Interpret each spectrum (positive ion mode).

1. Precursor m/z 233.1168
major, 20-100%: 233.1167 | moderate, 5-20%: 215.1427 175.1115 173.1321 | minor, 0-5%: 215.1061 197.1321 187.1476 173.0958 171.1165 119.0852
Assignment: Composition C14H17O3+; not identified further. RT = 6.1 min.
Peaks:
- 119.0852 C9H11+
- 171.1165 C13H15+ (CH2O3 lost)
- 173.0958 C12H13O+ (C2H4O2 lost)
- 175.1115 C12H15O+ (C2H2O2 lost)
- 215.1061 C14H15O2+ (H2O lost)
- 233.1167 C14H17O3+ (precursor)

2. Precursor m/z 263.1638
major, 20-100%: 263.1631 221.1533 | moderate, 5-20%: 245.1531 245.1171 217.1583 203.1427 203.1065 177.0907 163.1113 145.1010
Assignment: Composition C16H23O3+; not identified further. RT = 6.2 min.
Peaks:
- 145.1010 C11H13+
- 163.1113 C11H15O+
- 177.0907 C11H13O2+ (C5H10O lost)
- 203.1065 C13H15O2+ (C3H8O lost)
- 203.1427 C14H19O+ (C2H4O2 lost)
- 217.1583 C15H21O+ (CH2O2 lost)
- 221.1533 C14H21O2+ (C2H2O lost)
- 245.1531 C16H21O2+ (H2O lost)
- 263.1631 C16H23O3+ (precursor)

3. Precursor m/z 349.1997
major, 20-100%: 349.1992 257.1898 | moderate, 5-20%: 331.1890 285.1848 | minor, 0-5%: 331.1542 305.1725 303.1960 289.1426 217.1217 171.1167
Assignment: Composition C20H29O5+; not identified further. RT = 6.3 min.
Peaks:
- 171.1167 C13H15+
- 217.1217 C14H17O2+
- 257.1898 C18H25O+ (C2H4O4 lost)
- 285.1848 C19H25O2+ (CH2O2 + H2O lost)
- 289.1426 C17H21O4+ (C3H8O lost)
- 331.1890 C20H27O4+ (H2O lost)
- 349.1992 C20H29O5+ (precursor)

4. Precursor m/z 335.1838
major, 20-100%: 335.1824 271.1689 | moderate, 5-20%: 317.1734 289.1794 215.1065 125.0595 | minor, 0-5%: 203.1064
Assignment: Ion formula probably C19H27O5+. RT = 6.3 min.
Peaks:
- 125.0595 C7H9O2+
- 215.1065 C14H15O2+
- 271.1689 C18H23O2+ (CH2O2 + H2O lost)
- 289.1794 C18H25O3+ (CH2O2 lost)
- 317.1734 C19H25O4+ (H2O lost)
- 335.1824 C19H27O5+ (precursor)

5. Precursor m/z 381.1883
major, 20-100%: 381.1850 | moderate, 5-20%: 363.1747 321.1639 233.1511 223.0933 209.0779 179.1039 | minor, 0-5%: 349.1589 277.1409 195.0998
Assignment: C18H30NaO7+; most likely C18H30O7 as [M+Na]+. No structure assigned. RT = 6.3 min.
Peaks:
- 179.1039 C9H16NaO2+
- 209.0779 C9H14NaO4+
- 223.0933 C10H16NaO4+
- 233.1511 C13H22NaO2+
- 277.1409 C14H22NaO4+
- 381.1850 C18H30NaO7+ (precursor)

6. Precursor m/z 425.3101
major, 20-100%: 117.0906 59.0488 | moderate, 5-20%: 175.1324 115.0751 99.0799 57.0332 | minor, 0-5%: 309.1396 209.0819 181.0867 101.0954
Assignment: [M+H]+ of C21H44O8. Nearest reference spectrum PPG (7), O(CC(C)O)C(C)COC(C)COC(C)COC(C)COC(C)COC(C)CO; the fit is partial, so an isomer is as likely. Class: Organic oxygen compounds / Organooxygen compounds. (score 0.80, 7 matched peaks). RT = 6.5 min.
Peaks:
- 57.0332 C3H5O+
- 59.0488 C3H7O+
- 99.0799 C6H11O+
- 115.0751 C6H11O2+
- 117.0906 C6H13O2+
- 175.1324 C9H19O3+

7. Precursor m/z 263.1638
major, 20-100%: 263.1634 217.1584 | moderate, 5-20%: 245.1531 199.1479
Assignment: Composition C16H23O3+; not identified further. RT = 6.6 min.
Peaks:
- 199.1479 C15H19+ (CH2O2 + H2O lost)
- 217.1584 C15H21O+ (CH2O2 lost)
- 245.1531 C16H21O2+ (H2O lost)
- 263.1634 C16H23O3+ (precursor)

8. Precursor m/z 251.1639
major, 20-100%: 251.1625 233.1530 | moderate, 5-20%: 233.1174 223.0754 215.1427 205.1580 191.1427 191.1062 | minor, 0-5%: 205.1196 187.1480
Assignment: Composition C15H23O3+; not identified further. RT = 6.6 min.
Peaks:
- 187.1480 C14H19+ (CH2O2 + H2O lost)
- 191.1062 C12H15O2+ (C3H8O lost)
- 191.1427 C13H19O+ (C2H4O2 lost)
- 205.1580 C14H21O+ (CH2O2 lost)
- 215.1427 C15H19O+ (2 H2O lost)
- 233.1530 C15H21O2+ (H2O lost)
- 251.1625 C15H23O3+ (precursor)

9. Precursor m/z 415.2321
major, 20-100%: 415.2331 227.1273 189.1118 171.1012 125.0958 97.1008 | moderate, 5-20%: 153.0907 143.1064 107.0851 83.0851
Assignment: Composition C21H35O8+; not identified further. RT = 6.9 min.
Peaks:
- 83.0851 C6H11+
- 97.1008 C7H13+
- 107.0851 C8H11+
- 125.0958 C8H13O+
- 143.1064 C8H15O2+
- 153.0907 C9H13O2+
- 171.1012 C9H15O3+
- 189.1118 C9H17O4+
- 227.1273 C12H19O4+
- 415.2331 C21H35O8+ (precursor)

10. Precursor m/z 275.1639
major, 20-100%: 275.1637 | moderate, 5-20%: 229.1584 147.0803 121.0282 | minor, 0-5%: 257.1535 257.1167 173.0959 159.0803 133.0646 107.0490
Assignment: Composition C17H23O3+; not identified further. RT = 7.0 min.
Peaks:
- 107.0490 C7H7O+
- 121.0282 C7H5O2+
- 133.0646 C9H9O+
- 147.0803 C10H11O+
- 159.0803 C11H11O+
- 173.0959 C12H13O+
- 229.1584 C16H21O+ (CH2O2 lost)
- 257.1535 C17H21O2+ (H2O lost)
- 275.1637 C17H23O3+ (precursor)

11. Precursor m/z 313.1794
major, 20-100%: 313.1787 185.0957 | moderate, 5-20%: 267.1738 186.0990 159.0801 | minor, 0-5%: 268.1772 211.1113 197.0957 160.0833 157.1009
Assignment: Composition C20H25O3+; not identified further. Likely class: Prenol lipids. RT = 7.0 min.
Peaks:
- 157.1009 C12H13+
- 159.0801 C11H11O+
- 185.0957 C13H13O+
- 197.0957 C14H13O+
- 211.1113 C15H15O+
- 267.1738 C19H23O+ (CH2O2 lost)
- 313.1787 C20H25O3+ (precursor)

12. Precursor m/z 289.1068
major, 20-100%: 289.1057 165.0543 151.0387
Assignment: C16H17O5+; most likely C16H16O5 as [M+H]+. No structure assigned. RT = 7.1 min.
Peaks:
- 151.0387 C8H7O3+
- 165.0543 C9H9O3+
- 289.1057 C16H17O5+ (precursor)

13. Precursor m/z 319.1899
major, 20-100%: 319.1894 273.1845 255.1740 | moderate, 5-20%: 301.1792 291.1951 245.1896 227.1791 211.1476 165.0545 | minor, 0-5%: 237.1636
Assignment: Composition C19H27O4+; not identified further. RT = 7.4 min.
Peaks:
- 165.0545 C9H9O3+
- 211.1476 C16H19+
- 227.1791 C17H23+ (C2H4O4 lost)
- 237.1636 C18H21+ (CH6O4 lost)
- 245.1896 C17H25O+ (C2H2O3 lost)
- 255.1740 C18H23O+ (CH2O2 + H2O lost)
- 273.1845 C18H25O2+ (CH2O2 lost)
- 291.1951 C18H27O3+ (CO lost)
- 301.1792 C19H25O3+ (H2O lost)
- 319.1894 C19H27O4+ (precursor)

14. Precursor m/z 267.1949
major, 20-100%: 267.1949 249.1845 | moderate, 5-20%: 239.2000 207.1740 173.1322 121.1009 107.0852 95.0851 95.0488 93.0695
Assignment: Composition C16H27O3+; not identified further. RT = 7.9 min.
Peaks:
- 93.0695 C7H9+
- 95.0488 C6H7O+
- 95.0851 C7H11+
- 107.0852 C8H11+
- 121.1009 C9H13+
- 173.1322 C13H17+ (C3H10O3 lost)
- 207.1740 C14H23O+ (C2H4O2 lost)
- 239.2000 C15H27O2+ (CO lost)
- 249.1845 C16H25O2+ (H2O lost)
- 267.1949 C16H27O3+ (precursor)

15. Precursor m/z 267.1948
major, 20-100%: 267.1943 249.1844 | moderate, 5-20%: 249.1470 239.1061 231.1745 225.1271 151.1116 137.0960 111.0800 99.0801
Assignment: C16H27O3+; most likely C16H26O3 as [M+H]+. No structure assigned. RT = 8.1 min.
Structure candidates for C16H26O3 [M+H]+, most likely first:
- 0.08 9-(5-propylfuran-2-yl)nonanoic acid, CCCc1ccc(CCCCCCCCC(=O)O)o1
- 0.05 3,4-Dimethyl-5-propyl-2-furanheptanoic acid, CCCc1oc(CCCCCCC(=O)O)c(C)c1C
- 0.87 something else
Peaks:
- 99.0801 C6H11O+
- 111.0800 C7H11O+
- 137.0960 C9H13O+
- 151.1116 C10H15O+
- 231.1745 C16H23O+ (2 H2O lost)
- 249.1844 C16H25O2+ (H2O lost)
- 267.1943 C16H27O3+ (precursor)

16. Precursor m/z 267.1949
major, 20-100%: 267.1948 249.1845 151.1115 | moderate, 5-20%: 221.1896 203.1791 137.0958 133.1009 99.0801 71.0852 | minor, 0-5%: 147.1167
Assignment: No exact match. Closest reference: 1-methyl-4-(6-methylhept-5-en-2-yl)-2,3-dioxabicyclo[2.2.2]oct-5-ene, CC(C)=CCCC(C)C12C=CC(C)(CC1)OO2 ([M+H]+ 237.1849), shifted by +30.0106 (+CH2O). So [M+H]+ of C16H26O3. Treat the relationship as a lead only. RT = 8.2 min.
Peaks:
- 99.0801 C6H11O+
- 133.1009 C10H13+
- 137.0958 C9H13O+
- 147.1167 C11H15+
- 151.1115 C10H15O+
- 203.1791 C15H23+ (CH2O2 + H2O lost)
- 221.1896 C15H25O+ (CH2O2 lost)
- 249.1845 C16H25O2+ (H2O lost)
- 267.1948 C16H27O3+ (precursor)

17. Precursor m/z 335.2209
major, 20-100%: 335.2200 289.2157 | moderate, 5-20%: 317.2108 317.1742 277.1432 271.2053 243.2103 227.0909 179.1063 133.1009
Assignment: Composition C20H31O4+; not identified further. RT = 8.2 min.
Peaks:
- 133.1009 C10H13+
- 179.1063 C11H15O2+
- 243.2103 C18H27+ (C2H4O4 lost)
- 271.2053 C19H27O+ (CH2O2 + H2O lost)
- 277.1432 C16H21O4+ (C4H10 lost)
- 289.2157 C19H29O2+ (CH2O2 lost)
- 317.2108 C20H29O3+ (H2O lost)
- 335.2200 C20H31O4+ (precursor)

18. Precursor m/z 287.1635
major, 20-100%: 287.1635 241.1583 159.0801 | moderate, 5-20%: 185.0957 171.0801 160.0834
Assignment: Composition C18H23O3+; not identified further. Likely class: Prenol lipids. RT = 8.4 min.
Peaks:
- 159.0801 C11H11O+
- 171.0801 C12H11O+
- 185.0957 C13H13O+
- 241.1583 C17H21O+ (CH2O2 lost)
- 287.1635 C18H23O3+ (precursor)

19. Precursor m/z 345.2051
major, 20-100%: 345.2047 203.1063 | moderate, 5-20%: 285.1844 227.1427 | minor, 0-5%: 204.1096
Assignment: C21H29O4+; most likely C21H28O4 as [M+H]+. No structure assigned. Likely class: Prenol lipids. RT = 8.4 min.
Structure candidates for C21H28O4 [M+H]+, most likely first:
- 0.38 Methyl 15-hydroxy-7-oxodehydroabietate, COC(=O)C1(C)CCCC2(C)c3ccc(C(C)(C)O)cc3C(=O)CC12
- 0.27 COC(=O)C1(C)CCCC2(C)c3cc(OC)c(C(C)=O)cc3CCC12
- 0.05 COC(=O)C1(C)CCCC2(C)c3cc(O)c(C(C)C)cc3C(=O)CC12
- 0.30 something else
Peaks:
- 203.1063 C13H15O2+
- 227.1427 C16H19O+
- 285.1844 C19H25O2+ (C2H4O2 lost)
- 345.2047 C21H29O4+ (precursor)

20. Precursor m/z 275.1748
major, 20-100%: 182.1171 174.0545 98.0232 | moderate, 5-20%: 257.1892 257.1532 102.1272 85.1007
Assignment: C16H23N2O2+; most likely C16H22N2O2 as [M+H]+. No structure assigned. Likely class: Benzene and substituted derivatives. RT = 8.5 min.
Peaks:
- 85.1007 C6H13+
- 98.0232 C4H4NO2+
- 102.1272 C6H16N+
- 174.0545 C10H8NO2+
- 182.1171 C10H16NO2+ (C6H7N lost)

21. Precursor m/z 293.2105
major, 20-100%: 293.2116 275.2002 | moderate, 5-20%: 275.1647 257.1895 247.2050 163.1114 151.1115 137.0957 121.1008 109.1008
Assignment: Composition C18H29O3+; not identified further. RT = 8.6 min.
Peaks:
- 109.1008 C8H13+
- 121.1008 C9H13+
- 137.0957 C9H13O+
- 151.1115 C10H15O+
- 163.1114 C11H15O+
- 247.2050 C17H27O+ (CH2O2 lost)
- 257.1895 C18H25O+ (2 H2O lost)
- 275.2002 C18H27O2+ (H2O lost)
- 293.2116 C18H29O3+ (precursor)

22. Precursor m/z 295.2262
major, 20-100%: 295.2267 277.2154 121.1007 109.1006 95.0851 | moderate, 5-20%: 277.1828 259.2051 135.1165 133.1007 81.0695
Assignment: C18H31O3+; most likely C18H30O3 as [M+H]+. No structure assigned. RT = 8.7 min.
Structure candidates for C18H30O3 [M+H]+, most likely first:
- 0.08 13-(3-oxocyclopenten-1-yl)tridecanoic acid, O=C(O)CCCCCCCCCCCCC1=CC(=O)CC1
- 0.04 CCCCCC1=C(CCCCCCCC(=O)O)CCC1=O (in silico)
- 0.04 8-((1R,5S)-2-oxo-5-pentylcyclopent-3-en-1-yl)octanoic acid, CCCCCC1C=CC(=O)C1CCCCCCCC(=O)O
- 0.84 something else
Peaks:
- 81.0695 C6H9+
- 95.0851 C7H11+
- 109.1006 C8H13+
- 121.1007 C9H13+
- 133.1007 C10H13+
- 135.1165 C10H15+
- 259.2051 C18H27O+ (2 H2O lost)
- 277.2154 C18H29O2+ (H2O lost)
- 295.2267 C18H31O3+ (precursor)

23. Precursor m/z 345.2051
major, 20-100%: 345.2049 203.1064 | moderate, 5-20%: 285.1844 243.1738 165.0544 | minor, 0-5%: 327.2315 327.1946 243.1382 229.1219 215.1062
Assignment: Composition C21H29O4+; not identified further. Likely class: Prenol lipids. RT = 8.7 min.
Peaks:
- 165.0544 C9H9O3+
- 203.1064 C13H15O2+
- 215.1062 C14H15O2+
- 243.1738 C17H23O+
- 285.1844 C19H25O2+ (C2H4O2 lost)
- 345.2049 C21H29O4+ (precursor)

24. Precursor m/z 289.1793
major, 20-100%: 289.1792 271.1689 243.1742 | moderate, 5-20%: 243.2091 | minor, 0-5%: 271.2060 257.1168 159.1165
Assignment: C18H25O3+; most likely C18H24O3 as [M+H]+. No structure assigned. RT = 8.8 min.
Peaks:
- 243.1742 C17H23O+ (CH2O2 lost)
- 271.1689 C18H23O2+ (H2O lost)
- 289.1792 C18H25O3+ (precursor)

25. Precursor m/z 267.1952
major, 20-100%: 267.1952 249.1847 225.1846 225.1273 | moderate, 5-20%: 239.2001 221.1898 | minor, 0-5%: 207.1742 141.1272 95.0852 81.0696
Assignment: Composition C16H27O3+; not identified further. RT = 8.8 min.
Peaks:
- 81.0696 C6H9+
- 95.0852 C7H11+
- 141.1272 C9H17O+
- 207.1742 C14H23O+ (C2H4O2 lost)
- 221.1898 C15H25O+ (CH2O2 lost)
- 225.1846 C14H25O2+ (C2H2O lost)
- 239.2001 C15H27O2+ (CO lost)
- 249.1847 C16H25O2+ (H2O lost)
- 267.1952 C16H27O3+ (precursor)

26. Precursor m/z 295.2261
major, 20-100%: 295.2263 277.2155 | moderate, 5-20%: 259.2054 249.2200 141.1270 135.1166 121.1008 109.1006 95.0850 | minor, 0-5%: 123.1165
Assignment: C18H31O3+; most likely C18H30O3 as [M+H]+. No structure assigned. RT = 8.9 min.
Peaks:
- 95.0850 C7H11+
- 109.1006 C8H13+
- 121.1008 C9H13+
- 123.1165 C9H15+
- 135.1166 C10H15+
- 141.1270 C9H17O+
- 249.2200 C17H29O+ (CH2O2 lost)
- 259.2054 C18H27O+ (2 H2O lost)
- 277.2155 C18H29O2+ (H2O lost)
- 295.2263 C18H31O3+ (precursor)

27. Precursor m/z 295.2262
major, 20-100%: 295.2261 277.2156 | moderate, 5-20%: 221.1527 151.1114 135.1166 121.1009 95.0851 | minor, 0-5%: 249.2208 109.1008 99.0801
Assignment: C18H31O3+; most likely C18H30O3 as [M+H]+. No structure assigned. RT = 8.9 min.
Peaks:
- 95.0851 C7H11+
- 99.0801 C6H11O+
- 109.1008 C8H13+
- 121.1009 C9H13+
- 135.1166 C10H15+
- 151.1114 C10H15O+
- 221.1527 C14H21O2+ (C4H10O lost)
- 249.2208 C17H29O+ (CH2O2 lost)
- 277.2156 C18H29O2+ (H2O lost)
- 295.2261 C18H31O3+ (precursor)

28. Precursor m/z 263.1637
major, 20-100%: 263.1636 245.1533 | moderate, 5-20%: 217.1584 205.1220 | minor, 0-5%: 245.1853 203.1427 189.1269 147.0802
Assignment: Composition C16H23O3+; not identified further. RT = 9.0 min.
Peaks:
- 147.0802 C10H11O+
- 189.1269 C13H17O+ (C3H6O2 lost)
- 203.1427 C14H19O+ (C2H4O2 lost)
- 205.1220 C13H17O2+ (C3H6O lost)
- 217.1584 C15H21O+ (CH2O2 lost)
- 245.1533 C16H21O2+ (H2O lost)
- 263.1636 C16H23O3+ (precursor)

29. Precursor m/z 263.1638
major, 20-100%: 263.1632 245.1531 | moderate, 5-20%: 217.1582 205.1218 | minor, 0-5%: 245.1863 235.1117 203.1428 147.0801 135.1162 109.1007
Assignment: Composition C16H23O3+; not identified further. RT = 9.1 min.
Peaks:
- 135.1162 C10H15+
- 147.0801 C10H11O+
- 203.1428 C14H19O+ (C2H4O2 lost)
- 205.1218 C13H17O2+ (C3H6O lost)
- 217.1582 C15H21O+ (CH2O2 lost)
- 245.1531 C16H21O2+ (H2O lost)
- 263.1632 C16H23O3+ (precursor)

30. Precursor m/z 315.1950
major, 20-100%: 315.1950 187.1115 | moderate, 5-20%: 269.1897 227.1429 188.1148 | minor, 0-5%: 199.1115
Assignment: Putatively 1,4a-dimethyl-9-oxo-7-propan-2-yl-3,4,10,10a-tetrahydro-2H-phenanthrene-1-carboxylic acid (C20H26O3, [M+H]+): CC(C)c1ccc2c(c1)C(=O)CC1C(C)(C(=O)O)CCCC21C. Belongs to Prenol lipids. RT = 9.1 min.
Peaks:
- 187.1115 C13H15O+
- 199.1115 C14H15O+
- 227.1429 C16H19O+ (C4H8O2 lost)
- 269.1897 C19H25O+ (CH2O2 lost)
- 315.1950 C20H27O3+ (precursor)

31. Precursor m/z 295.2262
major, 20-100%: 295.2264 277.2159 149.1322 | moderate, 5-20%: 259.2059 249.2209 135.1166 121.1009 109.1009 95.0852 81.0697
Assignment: C18H31O3+; most likely C18H30O3 as [M+H]+. No structure assigned. RT = 9.1 min.
Structure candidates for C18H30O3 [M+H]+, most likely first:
- 0.08 13-(3-oxocyclopenten-1-yl)tridecanoic acid, O=C(O)CCCCCCCCCCCCC1=CC(=O)CC1
- 0.04 CCCCCC1=C(CCCCCCCC(=O)O)CCC1=O (in silico)
- 0.04 8-((1R,5S)-2-oxo-5-pentylcyclopent-3-en-1-yl)octanoic acid, CCCCCC1C=CC(=O)C1CCCCCCCC(=O)O
- 0.84 something else
Peaks:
- 81.0697 C6H9+
- 95.0852 C7H11+
- 109.1009 C8H13+
- 121.1009 C9H13+
- 135.1166 C10H15+
- 149.1322 C11H17+
- 249.2209 C17H29O+ (CH2O2 lost)
- 277.2159 C18H29O2+ (H2O lost)
- 295.2264 C18H31O3+ (precursor)

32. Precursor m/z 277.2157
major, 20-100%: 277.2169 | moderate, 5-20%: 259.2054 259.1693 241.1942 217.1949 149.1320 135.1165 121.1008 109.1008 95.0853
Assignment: Composition C18H29O2+; not identified further. RT = 9.2 min.
Peaks:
- 95.0853 C7H11+
- 109.1008 C8H13+
- 121.1008 C9H13+
- 135.1165 C10H15+
- 149.1320 C11H17+
- 217.1949 C16H25+ (C2H4O2 lost)
- 241.1942 C18H25+ (2 H2O lost)
- 259.2054 C18H27O+ (H2O lost)
- 277.2169 C18H29O2+ (precursor)

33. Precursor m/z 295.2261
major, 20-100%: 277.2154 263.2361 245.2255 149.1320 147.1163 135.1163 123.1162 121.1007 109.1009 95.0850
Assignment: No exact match. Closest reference: FA 18:2 ([M+H]+ 281.2475), shifted by +13.9793 (+O -H2). Formula C18H30O3, [M+H]+. Treat the relationship as a lead only. RT = 9.4 min.
Peaks:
- 95.0850 C7H11+
- 109.1009 C8H13+
- 121.1007 C9H13+
- 123.1162 C9H15+
- 135.1163 C10H15+
- 147.1163 C11H15+
- 149.1320 C11H17+
- 277.2154 C18H29O2+ (H2O lost)

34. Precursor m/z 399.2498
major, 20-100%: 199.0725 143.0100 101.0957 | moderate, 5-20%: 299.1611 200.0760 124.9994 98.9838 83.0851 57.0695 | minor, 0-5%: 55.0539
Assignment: Neutral formula C18H39O7P ([M+H]+); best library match Tri(butoxyethyl)phosphate, SMILES CCCCOCCOP(=O)(OCCOCCCC)OCCOCCCC. Compound class: Organic acids and derivatives / Organic phosphoric acids and derivatives. RT = 9.5 min.
Peaks:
- 57.0695 C4H9+
- 83.0851 C6H11+
- 98.9838 H4O4P+
- 101.0957 C6H13O+
- 124.9994 C2H6O4P+
- 143.0100 C2H8O5P+
- 199.0725 C6H16O5P+
- 299.1611 C12H28O6P+

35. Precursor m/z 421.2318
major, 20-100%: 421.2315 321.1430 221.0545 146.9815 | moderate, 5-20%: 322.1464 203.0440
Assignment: C18H39NaO7P+; most likely C18H39O7P as [M+Na]+. No structure assigned. Likely class: Organic phosphoric acids and derivatives. RT = 9.6 min.
Structure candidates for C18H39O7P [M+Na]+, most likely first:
- 0.17 Tri(butoxyethyl)phosphate, CCCCOCCOP(=O)(OCCOCCCC)OCCOCCCC
- 0.83 something else
Peaks:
- 146.9815 C2H5NaO4P+
- 203.0440 C6H13NaO4P+
- 221.0545 C6H15NaO5P+
- 321.1430 C12H27NaO6P+
- 421.2315 C18H39NaO7P+ (precursor)

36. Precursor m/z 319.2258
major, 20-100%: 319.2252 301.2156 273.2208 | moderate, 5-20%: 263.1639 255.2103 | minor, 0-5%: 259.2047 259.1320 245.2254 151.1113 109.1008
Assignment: C20H31O3+; most likely C20H30O3 as [M+H]+. No structure assigned. Likely class: Prenol lipids. RT = 9.6 min.
Structure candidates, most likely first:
- 0.12 Isosteviol, CC12CCC3C(CCC4C(C)(C(=O)O)CCCC34C)(CC1=O)C2 as [M+H]+
- 0.09 Steviol, C=C1CC23CCC4C(C)(C(=O)O)CCCC4(C)C2CCC1(O)C3 as [M+H]+
- 0.07 C=C1CCC2C(C)(C(=O)O)CCCC2(C)C1CCC(=CCO)CO as [M+H-H2O]+
- 0.05 CC(C)C1=CC2(O)CCC3C(C)(C)CCCC34C(=O)OC24CC1 as [M+H]+
- 0.67 something else
Peaks:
- 109.1008 C8H13+
- 151.1113 C10H15O+
- 245.2254 C18H29+ (C2H2O3 lost)
- 255.2103 C19H27+ (CH2O2 + H2O lost)
- 259.2047 C18H27O+ (C2H4O2 lost)
- 263.1639 C16H23O3+ (C4H8 lost)
- 273.2208 C19H29O+ (CH2O2 lost)
- 301.2156 C20H29O2+ (H2O lost)
- 319.2252 C20H31O3+ (precursor)

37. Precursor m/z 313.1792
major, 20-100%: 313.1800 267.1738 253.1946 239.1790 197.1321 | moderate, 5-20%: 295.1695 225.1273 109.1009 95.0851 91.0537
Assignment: Composition C20H25O3+; not identified further. RT = 9.6 min.
Peaks:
- 91.0537 C7H7+
- 95.0851 C7H11+
- 109.1009 C8H13+
- 197.1321 C15H17+
- 225.1273 C16H17O+ (C4H8O2 lost)
- 239.1790 C18H23+ (C2H2O3 lost)
- 267.1738 C19H23O+ (CH2O2 lost)
- 313.1800 C20H25O3+ (precursor)

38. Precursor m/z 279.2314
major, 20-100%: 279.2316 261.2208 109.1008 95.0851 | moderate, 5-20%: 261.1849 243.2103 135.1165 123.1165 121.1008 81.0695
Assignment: Tentative: FA 18:3 (C18H30O2, [M+H]+). Double-bond position and branching are not determined. Compound class: fatty acid. RT = 9.6 min.
Peaks:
- 81.0695 C6H9+
- 95.0851 C7H11+
- 109.1008 C8H13+
- 121.1008 C9H13+
- 123.1165 C9H15+
- 135.1165 C10H15+
- 243.2103 C18H27+ (2 H2O lost)
- 261.2208 C18H29O+ (H2O lost)
- 279.2316 C18H31O2+ (precursor)

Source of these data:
Source given for the study: environmental samples
MS platform: LTQ Orbitrap Elite
Material: sea spray aerosol on filter
Study: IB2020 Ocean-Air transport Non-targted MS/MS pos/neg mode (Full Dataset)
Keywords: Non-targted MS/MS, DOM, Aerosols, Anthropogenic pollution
